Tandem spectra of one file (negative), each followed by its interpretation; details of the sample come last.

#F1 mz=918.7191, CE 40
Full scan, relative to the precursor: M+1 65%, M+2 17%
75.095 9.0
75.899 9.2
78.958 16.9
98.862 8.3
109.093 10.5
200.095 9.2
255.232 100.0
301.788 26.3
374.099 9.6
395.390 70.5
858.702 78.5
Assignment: C51H101NO10P-; most likely C50H100NO8P as [M+HCOO]-. No structure assigned. Class: Glycerophospholipids. (p = 0.94). Eluted at 9.0 min.
Annotated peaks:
- m/z 255.232 C16H31O2-
- m/z 395.390 C26H51O2-

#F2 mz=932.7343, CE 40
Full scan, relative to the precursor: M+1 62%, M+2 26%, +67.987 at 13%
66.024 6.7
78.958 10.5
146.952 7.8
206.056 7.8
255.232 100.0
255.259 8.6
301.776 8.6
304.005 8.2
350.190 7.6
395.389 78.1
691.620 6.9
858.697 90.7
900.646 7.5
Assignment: Head-group and chain ions give phosphatidylcholine: PC 16:0_26:0, C50H100NO8P, [M+CH3COO]-. Eluted at 9.0 min.
Annotated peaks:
- m/z 255.232 C16H31O2-
- m/z 395.389 C26H51O2-
- m/z 858.697 C49H97NO8P- loss of C3H6O2

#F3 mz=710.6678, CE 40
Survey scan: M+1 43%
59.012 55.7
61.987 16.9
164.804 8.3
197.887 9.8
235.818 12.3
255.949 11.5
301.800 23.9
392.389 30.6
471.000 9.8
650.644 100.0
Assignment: The ion is C44H88NO5-. Class: Sphingolipids. (p = 1.00). Eluted at 8.9 min.
Annotated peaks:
- m/z 392.389 C26H50NO-
- m/z 650.644 C42H84NO3- loss of C2H4O2

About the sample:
Source: Homo sapiens; Rickettsia parkeri
Instrument: Thermo Q Exactive HF hybrid Orbitrap
Strain: A549
Time: 4 days
Treatment: Rickettsia parkeri infection
Material: A549 cells
Title: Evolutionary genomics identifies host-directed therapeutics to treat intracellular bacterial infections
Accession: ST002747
